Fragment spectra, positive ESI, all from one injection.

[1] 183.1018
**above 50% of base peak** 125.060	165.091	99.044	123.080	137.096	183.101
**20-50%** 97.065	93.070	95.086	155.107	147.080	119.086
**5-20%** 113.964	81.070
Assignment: Composition C10H15O3+; not identified further. Elutes at 193 s.
Peaks:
- 183.101: C10H15O3+ precursor
- 165.091: C10H13O2+ loss of H2O
- 155.107: C9H15O2+ loss of CO
- 147.080: C10H11O+ loss of 2 H2O
- 137.096: C9H13O+ loss of CH2O2
- 125.060: C7H9O2+ loss of C3H6O
- 119.086: C9H11+ loss of CH2O2 + H2O
- 99.044: C5H7O2+ loss of C5H8O
- 97.065: C6H9O+ loss of C4H6O2
- 95.086: C7H11+ loss of C3H4O3
- 93.070: C7H9+ loss of C3H6O3
- 81.070: C6H9+

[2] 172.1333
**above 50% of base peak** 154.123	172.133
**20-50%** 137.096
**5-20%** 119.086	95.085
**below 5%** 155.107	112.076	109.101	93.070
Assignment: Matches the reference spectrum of gabapentin. Formula C9H17NO2, ion [M+H]+, structure C1CCCCC1(CN)CC(=O)O. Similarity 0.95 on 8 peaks. Elutes at 180 s.
Peaks:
- 172.133: C9H18NO2+ precursor
- 155.107: C9H15O2+ loss of NH3
- 154.123: C9H16NO+ loss of H2O
- 137.096: C9H13O+ loss of H2O + NH3
- 119.086: C9H11+ loss of 2 H2O + NH3
- 109.101: C8H13+ loss of CH5NO2
- 95.085: C7H11+ loss of C2H7NO2
- 93.070: C7H9+ loss of C2H9NO2

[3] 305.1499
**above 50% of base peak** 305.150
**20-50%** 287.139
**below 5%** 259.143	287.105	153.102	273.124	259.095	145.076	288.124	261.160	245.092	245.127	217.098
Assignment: Composition C16H21N2O4+; not identified further. Elutes at 253 s.
Peaks:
- 305.150: C16H21N2O4+ precursor
- 287.139: C16H19N2O3+ loss of H2O
Possible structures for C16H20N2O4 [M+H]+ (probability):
- CC1CC2OC(=O)C3(CCN=N3)C2C(O)C2(C)C(=O)C=CC12, p=0.08
- CCC1C(=O)NC(C=C2NC(=O)C(CCC(=O)O)=C2C)=C1C, p=0.05
- CCC1=C(C=C2NC(=O)C(CCC(=O)O)=C2C)NC(=O)C1C, p=0.04
- something else, p=0.83

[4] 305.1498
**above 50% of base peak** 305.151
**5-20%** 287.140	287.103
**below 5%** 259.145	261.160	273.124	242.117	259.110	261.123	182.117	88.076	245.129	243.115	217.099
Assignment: Composition C16H21N2O4+; not identified further. Elutes at 192 s.
Peaks:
- 305.151: C16H21N2O4+ precursor
- 287.140: C16H19N2O3+ loss of H2O
- 273.124: C15H17N2O3+ loss of CH4O
- 261.160: C15H21N2O2+ loss of CO2
- 261.123: C14H17N2O3+ loss of C2H4O
- 259.145: C15H19N2O2+ loss of CH2O2
- 245.129: C14H17N2O2+ loss of C2H4O2
- 242.117: C15H16NO2+ loss of CH5NO2
- 182.117: C10H16NO2+
- 88.076: C4H10NO+

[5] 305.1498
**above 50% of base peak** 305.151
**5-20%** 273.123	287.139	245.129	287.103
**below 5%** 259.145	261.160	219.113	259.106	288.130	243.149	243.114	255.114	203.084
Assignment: Composition C16H21N2O4+; not identified further. Elutes at 207 s.
Peaks:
- 305.151: C16H21N2O4+ precursor
- 287.139: C16H19N2O3+ loss of H2O
- 273.123: C15H17N2O3+ loss of CH4O
- 261.160: C15H21N2O2+ loss of CO2
- 245.129: C14H17N2O2+ loss of C2H4O2
- 243.149: C15H19N2O+ loss of CH2O3
- 219.113: C12H15N2O2+ loss of C4H6O2

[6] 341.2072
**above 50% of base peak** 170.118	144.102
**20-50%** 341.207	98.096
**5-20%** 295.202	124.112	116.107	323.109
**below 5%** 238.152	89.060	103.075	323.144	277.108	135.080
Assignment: Perindoprilat, CCCC(NC(C)C(=O)N1C(C(=O)O)CC2CCCCC21)C(=O)O or a close isomer (C17H28N2O5, [M+H]+). Elutes at 240 s.
Peaks:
- 341.207: C17H29N2O5+ precursor
- 295.202: C16H27N2O3+ loss of CH2O2
- 170.118: C9H16NO2+
- 144.102: C7H14NO2+
- 124.112: C8H14N+
- 116.107: C6H14NO+
- 98.096: C6H12N+
Possible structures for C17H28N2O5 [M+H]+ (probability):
- Perindoprilat, CCCC(NC(C)C(=O)N1C(C(=O)O)CC2CCCCC21)C(=O)O, p=0.96
- something else, p=0.04

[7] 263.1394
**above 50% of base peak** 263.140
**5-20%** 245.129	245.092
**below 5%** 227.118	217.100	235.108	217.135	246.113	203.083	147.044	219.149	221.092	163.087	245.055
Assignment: Composition C14H19N2O3+; not identified further. Elutes at 177 s.
Peaks:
- 263.140: C14H19N2O3+ precursor
- 246.113: C14H16NO3+ loss of NH3
- 245.129: C14H17N2O2+ loss of H2O
- 235.108: C12H15N2O3+ loss of C2H4
- 227.118: C14H15N2O+ loss of 2 H2O
- 221.092: C11H13N2O3+ loss of C3H6
- 219.149: C13H19N2O+ loss of CO2
- 163.087: C9H11N2O+
- 147.044: C9H7O2+

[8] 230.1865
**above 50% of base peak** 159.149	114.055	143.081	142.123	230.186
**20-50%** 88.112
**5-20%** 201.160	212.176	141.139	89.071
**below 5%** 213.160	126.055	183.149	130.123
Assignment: Ion C11H24N3O2+, likely [M+H]+ of C11H23N3O2; structure open. Elutes at 189 s.
Peaks:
- 230.186: C11H24N3O2+ precursor
- 213.160: C11H21N2O2+ loss of NH3
- 212.176: C11H22N3O+ loss of H2O
- 201.160: C10H21N2O2+ loss of CH3N
- 183.149: C10H19N2O+ loss of CH5NO
- 159.149: C8H19N2O+ loss of C3H5NO
- 143.081: C6H11N2O2+ loss of C5H13N
- 142.123: C8H16NO+ loss of C3H8N2O
- 141.139: C8H17N2+ loss of C3H7NO2
- 126.055: C6H8NO2+
- 114.055: C5H8NO2+
- 89.071: C3H9N2O+
- 88.112: C5H14N+

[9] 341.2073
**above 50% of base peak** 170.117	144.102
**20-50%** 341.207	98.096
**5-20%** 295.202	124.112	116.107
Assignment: Perindoprilat, CCCC(NC(C)C(=O)N1C(C(=O)O)CC2CCCCC21)C(=O)O or a close isomer (C17H28N2O5, [M+H]+). Likely class: Carboxylic acids and derivatives. Elutes at 235 s.
Peaks:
- 341.207: C17H29N2O5+ precursor
- 295.202: C16H27N2O3+ loss of CH2O2
- 170.117: C9H16NO2+
- 144.102: C7H14NO2+
- 124.112: C8H14N+
- 116.107: C6H14NO+
- 98.096: C6H12N+
Possible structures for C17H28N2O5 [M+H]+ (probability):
- Perindoprilat, CCCC(NC(C)C(=O)N1C(C(=O)O)CC2CCCCC21)C(=O)O, p=0.98
- something else, p=0.02

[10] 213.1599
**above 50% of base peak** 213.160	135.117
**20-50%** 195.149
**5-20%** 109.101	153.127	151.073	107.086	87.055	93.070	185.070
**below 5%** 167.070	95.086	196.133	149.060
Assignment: Composition C11H21N2O2+; not identified further. Elutes at 187 s.
Peaks:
- 213.160: C11H21N2O2+ precursor
- 195.149: C11H19N2O+ loss of H2O
- 153.127: C10H17O+ loss of CH4N2O
- 135.117: C10H15+ loss of CH6N2O2
- 109.101: C8H13+
- 107.086: C8H11+
- 93.070: C7H9+
- 87.055: C3H7N2O+

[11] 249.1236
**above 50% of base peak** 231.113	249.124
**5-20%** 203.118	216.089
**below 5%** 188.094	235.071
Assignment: Ion C13H17N2O3+, likely [M+H]+ of C13H16N2O3; structure open. Elutes at 187 s.
Peaks:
- 249.124: C13H17N2O3+ precursor
- 231.113: C13H15N2O2+ loss of H2O
- 203.118: C12H15N2O+ loss of CH2O2
Possible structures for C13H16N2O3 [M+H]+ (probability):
- Cc1c(N)c(O)c2c(C)c3n(c2c1O)CCC3O, p=0.05
- Cc1c(CO)c2c(n1C)C(=O)C=C(N(C)C)C2=O, p=0.05
- CC1=C(N2CC2)C(=O)C(CCO)=C(N2CC2)C1=O, p=0.03
- something else, p=0.87

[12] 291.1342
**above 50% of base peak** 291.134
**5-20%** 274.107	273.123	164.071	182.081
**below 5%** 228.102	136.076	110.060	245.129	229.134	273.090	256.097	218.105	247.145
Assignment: Composition C15H19N2O4+; not identified further. Elutes at 185 s.
Peaks:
- 291.134: C15H19N2O4+ precursor
- 274.107: C15H16NO4+ loss of NH3
- 273.123: C15H17N2O3+ loss of H2O
- 256.097: C15H14NO3+ loss of H2O + NH3
- 247.145: C14H19N2O2+ loss of CO2
- 245.129: C14H17N2O2+ loss of CH2O2
- 229.134: C14H17N2O+ loss of CH2O3
- 228.102: C14H14NO2+ loss of CH5NO2
- 182.081: C9H12NO3+
- 164.071: C9H10NO2+
- 136.076: C8H10NO+
- 110.060: C6H8NO+

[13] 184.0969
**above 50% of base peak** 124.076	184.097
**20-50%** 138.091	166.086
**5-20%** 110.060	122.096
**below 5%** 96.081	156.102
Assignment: Ion C9H14NO3+, likely [M+H]+ of C9H13NO3; structure open. Elutes at 238 s.
Peaks:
- 184.097: C9H14NO3+ precursor
- 166.086: C9H12NO2+ loss of H2O
- 138.091: C8H12NO+ loss of CH2O2
- 124.076: C7H10NO+ loss of C2H4O2
- 122.096: C8H12N+ loss of CH2O3
- 110.060: C6H8NO+ loss of C3H6O2
- 96.081: C6H10N+ loss of C3H4O3
Possible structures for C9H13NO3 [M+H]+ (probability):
- CC1(C)OC(=O)C2C(=O)NCCC21, p=0.07
- O=C(O)CC12CCCN1C(=O)CC2 (in silico), p=0.04
- something else, p=0.89

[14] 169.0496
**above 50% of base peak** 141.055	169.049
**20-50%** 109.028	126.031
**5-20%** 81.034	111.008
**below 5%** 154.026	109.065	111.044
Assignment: Ion C8H9O4+, likely [M+H]+ of C8H8O4; structure open. Elutes at 204 s.
Peaks:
- 169.049: C8H9O4+ precursor
- 141.055: C7H9O3+ loss of CO
- 126.031: C6H6O3+•
- 111.008: C5H3O3+ loss of C3H6O
- 109.028: C6H5O2+ loss of C2H4O2
- 81.034: C5H5O+ loss of C3H4O3
Possible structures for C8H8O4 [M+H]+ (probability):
- 2,6-Dimethoxyquinone, COC1=CC(=O)C=C(OC)C1=O, p=0.30
- 2,5-Dimethoxy-1,4-benzoquinone, COC1=CC(=O)C(OC)=CC1=O, p=0.17
- 4,5-dimethoxycyclohexa-3,5-diene-1,2-dione, COC1=CC(=O)C(=O)C=C1OC, p=0.09
- 3,5-dimethoxycyclohexa-3,5-diene-1,2-dione, COC1=CC(=O)C(=O)C(OC)=C1, p=0.05
- something else, p=0.39

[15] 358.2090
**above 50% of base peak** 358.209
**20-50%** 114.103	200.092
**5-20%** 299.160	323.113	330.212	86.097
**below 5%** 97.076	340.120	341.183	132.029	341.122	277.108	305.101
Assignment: CC(C)CC(NC(=O)C1OC1C(=O)O)C(=O)NCCCCNC(=N)N or a close isomer (C15H27N5O5, [M+H]+). Elutes at 192 s.
Peaks:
- 358.209: C15H28N5O5+ precursor
- 299.160: C14H23N2O5+ loss of CH5N3
- 200.092: C9H14NO4+
- 132.029: C4H6NO4+
- 114.103: C5H12N3+
- 97.076: C5H9N2+
- 86.097: C5H12N+
Possible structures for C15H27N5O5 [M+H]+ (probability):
- CC(C)CC(NC(=O)C1OC1C(=O)O)C(=O)NCCCCNC(=N)N, p=0.25
- CCC(C)C(NC(=O)C1OC1C(=O)O)C(=O)NCCCCNC(=N)N (in silico), p=0.04
- CC(C)CC(NC(=O)C1OC1C(=O)O)C(=O)NCCCCN=CNN, p=0.03
- something else, p=0.68

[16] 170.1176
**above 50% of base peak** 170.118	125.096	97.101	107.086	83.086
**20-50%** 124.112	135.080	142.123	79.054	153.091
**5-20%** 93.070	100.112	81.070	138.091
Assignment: Composition C9H16NO2+; not identified further. Elutes at 246 s.
Peaks:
- 170.118: C9H16NO2+ precursor
- 153.091: C9H13O2+ loss of NH3
- 142.123: C8H16NO+ loss of CO
- 138.091: C8H12NO+ loss of CH4O
- 125.096: C8H13O+ loss of CH3NO
- 124.112: C8H14N+ loss of CH2O2
- 107.086: C8H11+ loss of CH5NO2
- 100.112: C6H14N+ loss of C3H2O2
- 97.101: C7H13+ loss of C2H3NO2
- 93.070: C7H9+ loss of C2H7NO2
- 83.086: C6H11+ loss of C3H5NO2
- 81.070: C6H9+ loss of C3H7NO2
- 79.054: C6H7+ loss of C3H9NO2

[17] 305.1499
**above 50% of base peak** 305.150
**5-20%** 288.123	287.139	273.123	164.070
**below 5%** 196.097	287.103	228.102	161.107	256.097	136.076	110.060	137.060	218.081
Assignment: Composition C16H21N2O4+; not identified further. Elutes at 247 s.
Peaks:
- 305.150: C16H21N2O4+ precursor
- 288.123: C16H18NO4+ loss of NH3
- 287.139: C16H19N2O3+ loss of H2O
- 273.123: C15H17N2O3+ loss of CH4O
- 256.097: C15H14NO3+ loss of CH7NO
- 228.102: C14H14NO2+ loss of C2H7NO2
- 218.081: C12H12NO3+ loss of C4H9NO
- 196.097: C10H14NO3+
- 164.070: C9H10NO2+
- 161.107: C10H13N2+
- 137.060: C8H9O2+
- 136.076: C8H10NO+
- 110.060: C6H8NO+

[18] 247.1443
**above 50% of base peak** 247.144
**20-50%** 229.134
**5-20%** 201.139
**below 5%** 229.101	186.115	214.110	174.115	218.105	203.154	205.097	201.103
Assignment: Composition C14H19N2O2+; not identified further. Elutes at 227 s.
Peaks:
- 247.144: C14H19N2O2+ precursor
- 229.134: C14H17N2O+ loss of H2O
- 201.139: C13H17N2+ loss of CH2O2

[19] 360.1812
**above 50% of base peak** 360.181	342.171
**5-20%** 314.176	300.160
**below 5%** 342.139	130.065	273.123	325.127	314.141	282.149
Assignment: Composition C20H26NO5+; not identified further. Elutes at 247 s.
Peaks:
- 360.181: C20H26NO5+ precursor
- 342.171: C20H24NO4+ loss of H2O
- 314.176: C19H24NO3+ loss of CH2O2
- 300.160: C18H22NO3+ loss of C2H4O2
- 130.065: C9H8N+

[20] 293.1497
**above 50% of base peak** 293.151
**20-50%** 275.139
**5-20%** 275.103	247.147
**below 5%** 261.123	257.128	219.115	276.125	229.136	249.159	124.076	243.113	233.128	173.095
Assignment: Composition C15H21N2O4+; not identified further. Elutes at 215 s.
Peaks:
- 293.151: C15H21N2O4+ precursor
- 275.139: C15H19N2O3+ loss of H2O
- 261.123: C14H17N2O3+ loss of CH4O
- 257.128: C15H17N2O2+ loss of 2 H2O
- 249.159: C14H21N2O2+ loss of CO2
- 243.113: C14H15N2O2+ loss of CH6O2
- 233.128: C13H17N2O2+ loss of C2H4O2
- 173.095: C12H13O+
- 124.076: C7H10NO+

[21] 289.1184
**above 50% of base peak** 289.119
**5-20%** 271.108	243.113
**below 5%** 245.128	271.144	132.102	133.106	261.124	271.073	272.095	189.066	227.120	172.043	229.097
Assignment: Composition C15H17N2O4+; not identified further. Elutes at 196 s.
Peaks:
- 289.119: C15H17N2O4+ precursor
- 271.108: C15H15N2O3+ loss of H2O
- 261.124: C14H17N2O3+ loss of CO
- 245.128: C14H17N2O2+ loss of CO2
- 243.113: C14H15N2O2+ loss of CH2O2
- 229.097: C13H13N2O2+ loss of C2H4O2
- 189.066: C10H9N2O2+

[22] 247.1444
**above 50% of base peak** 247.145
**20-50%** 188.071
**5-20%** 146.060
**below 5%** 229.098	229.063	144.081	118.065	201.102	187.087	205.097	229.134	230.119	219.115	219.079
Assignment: Composition C14H19N2O2+; not identified further. Elutes at 185 s.
Peaks:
- 247.145: C14H19N2O2+ precursor
- 201.102: C12H13N2O+ loss of C2H6O
- 188.071: C11H10NO2+ loss of C3H9N
- 187.087: C11H11N2O+ loss of C3H8O
- 146.060: C9H8NO+
- 144.081: C10H10N+
- 118.065: C8H8N+

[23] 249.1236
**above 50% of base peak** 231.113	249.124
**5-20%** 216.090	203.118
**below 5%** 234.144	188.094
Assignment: Ion C13H17N2O3+, likely [M+H]+ of C13H16N2O3; structure open. Elutes at 192 s.
Peaks:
- 249.124: C13H17N2O3+ precursor
- 231.113: C13H15N2O2+ loss of H2O
- 203.118: C12H15N2O+ loss of CH2O2
Possible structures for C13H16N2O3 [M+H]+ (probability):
- Cc1c(N)c(O)c2c(C)c3n(c2c1O)CCC3O, p=0.05
- Cc1c(CO)c2c(n1C)C(=O)C=C(N(C)C)C2=O, p=0.05
- CC1=C(N2CC2)C(=O)C(CCO)=C(N2CC2)C1=O, p=0.03
- something else, p=0.87

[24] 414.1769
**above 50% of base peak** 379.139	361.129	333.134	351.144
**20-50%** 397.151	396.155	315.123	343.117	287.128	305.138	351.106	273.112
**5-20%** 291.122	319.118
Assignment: Ion C19H28NO9+, likely [M+NH4]+ of C19H24O9; structure open. Elutes at 242 s.
Peaks:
- 379.139: C19H23O8+ loss of H2O + NH3
- 361.129: C19H21O7+ loss of 2 H2O + NH3
- 351.144: C18H23O7+ loss of CH5NO2
- 351.106: C17H19O8+ loss of C2H9NO
- 343.117: C19H19O6+ loss of H9NO3
- 333.134: C18H21O6+ loss of CH7NO3
- 319.118: C17H19O6+ loss of C2H9NO3
- 315.123: C18H19O5+ loss of CH9NO4
- 305.138: C17H21O5+
- 291.122: C16H19O5+
- 287.128: C17H19O4+
- 273.112: C16H17O4+

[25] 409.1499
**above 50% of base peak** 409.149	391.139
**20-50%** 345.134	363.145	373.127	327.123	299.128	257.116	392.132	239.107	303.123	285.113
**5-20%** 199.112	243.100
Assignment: Composition C20H25O9+; not identified further. Elutes at 243 s.
Peaks:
- 409.149: C20H25O9+ precursor
- 391.139: C20H23O8+ loss of H2O
- 373.127: C20H21O7+ loss of 2 H2O
- 363.145: C19H23O7+ loss of CH2O2
- 345.134: C19H21O6+ loss of CH2O2 + H2O
- 327.123: C19H19O5+ loss of CH6O4
- 303.123: C17H19O5+
- 299.128: C18H19O4+
- 285.113: C17H17O4+
- 257.116: C16H17O3+
- 239.107: C16H15O2+
- 199.112: C14H15O+

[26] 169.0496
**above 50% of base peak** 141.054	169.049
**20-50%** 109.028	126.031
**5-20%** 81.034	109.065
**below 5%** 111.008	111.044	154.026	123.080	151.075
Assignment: Ion C8H9O4+, likely [M+H]+ of C8H8O4; structure open. Elutes at 199 s.
Peaks:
- 169.049: C8H9O4+ precursor
- 141.054: C7H9O3+ loss of CO
- 126.031: C6H6O3+•
- 111.044: C6H7O2+ loss of C2H2O2
- 111.008: C5H3O3+ loss of C3H6O
- 109.028: C6H5O2+ loss of C2H4O2
- 81.034: C5H5O+ loss of C3H4O3
Possible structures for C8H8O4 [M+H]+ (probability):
- 2,6-Dimethoxyquinone, COC1=CC(=O)C=C(OC)C1=O, p=0.30
- 2,5-Dimethoxy-1,4-benzoquinone, COC1=CC(=O)C(OC)=CC1=O, p=0.17
- 4,5-dimethoxycyclohexa-3,5-diene-1,2-dione, COC1=CC(=O)C(=O)C=C1OC, p=0.09
- 3,5-dimethoxycyclohexa-3,5-diene-1,2-dione, COC1=CC(=O)C(=O)C(OC)=C1, p=0.05
- something else, p=0.39

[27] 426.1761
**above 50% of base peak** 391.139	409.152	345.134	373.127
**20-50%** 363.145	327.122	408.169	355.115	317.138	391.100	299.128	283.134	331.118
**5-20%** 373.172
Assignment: Composition C20H28NO9+; not identified further. Another ion of the same compound would help confirm this. Elutes at 235 s.
Peaks:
- 391.139: C20H23O8+ loss of H2O + NH3
- 373.127: C20H21O7+ loss of 2 H2O + NH3
- 363.145: C19H23O7+ loss of CH5NO2
- 345.134: C19H21O6+ loss of CH7NO3
- 331.118: C18H19O6+ loss of C2H9NO3
- 327.122: C19H19O5+ loss of CH9NO4
- 317.138: C18H21O5+
- 299.128: C18H19O4+
- 283.134: C18H19O3+

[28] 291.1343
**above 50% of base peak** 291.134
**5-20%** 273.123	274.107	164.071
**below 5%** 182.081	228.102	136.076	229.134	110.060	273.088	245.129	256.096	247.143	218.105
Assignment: Composition C15H19N2O4+; not identified further. Elutes at 179 s.
Peaks:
- 291.134: C15H19N2O4+ precursor
- 274.107: C15H16NO4+ loss of NH3
- 273.123: C15H17N2O3+ loss of H2O
- 256.096: C15H14NO3+ loss of H2O + NH3
- 245.129: C14H17N2O2+ loss of CH2O2
- 229.134: C14H17N2O+ loss of CH2O3
- 228.102: C14H14NO2+ loss of CH5NO2
- 182.081: C9H12NO3+
- 164.071: C9H10NO2+
- 136.076: C8H10NO+
- 110.060: C6H8NO+

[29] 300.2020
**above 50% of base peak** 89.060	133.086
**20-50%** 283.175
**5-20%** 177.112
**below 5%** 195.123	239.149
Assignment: [M+NH4]+ of C12H26O7: Hexaethylene glycol, OCCOCCOCCOCCOCCOCCO. Likely class: Organooxygen compounds. Elutes at 173 s.
Peaks:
- 283.175: C12H27O7+ loss of NH3
- 133.086: C6H13O3+ (piece *CCOCCOCCO)
- 89.060: C4H9O2+ (piece *CCOCCO)
Possible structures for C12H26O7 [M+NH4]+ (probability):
- Hexaethylene glycol, OCCOCCOCCOCCOCCOCCO, p=0.95
- something else, p=0.05

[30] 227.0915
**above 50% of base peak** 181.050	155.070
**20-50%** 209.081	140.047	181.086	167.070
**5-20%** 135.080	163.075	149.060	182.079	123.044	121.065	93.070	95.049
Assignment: No confident match or formula. Elutes at 229 s.

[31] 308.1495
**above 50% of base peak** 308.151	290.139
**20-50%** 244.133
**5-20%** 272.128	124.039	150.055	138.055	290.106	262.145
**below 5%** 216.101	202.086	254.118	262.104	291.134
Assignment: Unassigned. Elutes at 186 s.

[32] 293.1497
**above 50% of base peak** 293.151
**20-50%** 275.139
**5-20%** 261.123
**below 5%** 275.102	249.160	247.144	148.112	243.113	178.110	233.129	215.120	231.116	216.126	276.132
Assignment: Ion C15H21N2O4+, likely [M+H]+ of C15H20N2O4; structure open. Elutes at 209 s.
Peaks:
- 293.151: C15H21N2O4+ precursor
- 275.139: C15H19N2O3+ loss of H2O
- 261.123: C14H17N2O3+ loss of CH4O
- 249.160: C14H21N2O2+ loss of CO2
- 247.144: C14H19N2O2+ loss of CH2O2
- 243.113: C14H15N2O2+ loss of CH6O2
- 233.129: C13H17N2O2+ loss of C2H4O2
- 178.110: C10H14N2O+•
- 148.112: C10H14N+
Possible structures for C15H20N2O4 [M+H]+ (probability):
- Epiderstatin, CC1CC(C)C(O)=NC1=CC(=O)CC1CC(=O)N=C(O)C1, p=0.21
- something else, p=0.79

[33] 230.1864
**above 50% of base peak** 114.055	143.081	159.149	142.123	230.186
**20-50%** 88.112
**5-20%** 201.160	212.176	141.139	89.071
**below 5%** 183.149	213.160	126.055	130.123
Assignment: Ion C11H24N3O2+, likely [M+H]+ of C11H23N3O2; structure open. Elutes at 201 s.
Peaks:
- 230.186: C11H24N3O2+ precursor
- 213.160: C11H21N2O2+ loss of NH3
- 212.176: C11H22N3O+ loss of H2O
- 201.160: C10H21N2O2+ loss of CH3N
- 183.149: C10H19N2O+ loss of CH5NO
- 159.149: C8H19N2O+ loss of C3H5NO
- 143.081: C6H11N2O2+ loss of C5H13N
- 142.123: C8H16NO+ loss of C3H8N2O
- 141.139: C8H17N2+ loss of C3H7NO2
- 126.055: C6H8NO2+
- 114.055: C5H8NO2+
- 89.071: C3H9N2O+
- 88.112: C5H14N+

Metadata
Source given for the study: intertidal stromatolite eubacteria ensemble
MS platform: Q Exactive
Preparation in this study: Water filtered, solid-phase extracted (PPL), eluted with methanol; reverse-phase C18 LC-MS on Q Exactive, positive electrospray.
Method: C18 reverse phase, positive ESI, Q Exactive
Material: pool water (dissolved organic matter)
Extract: methanol (100%)
Site: S5
Setting: stromatolite barrage pool
Project: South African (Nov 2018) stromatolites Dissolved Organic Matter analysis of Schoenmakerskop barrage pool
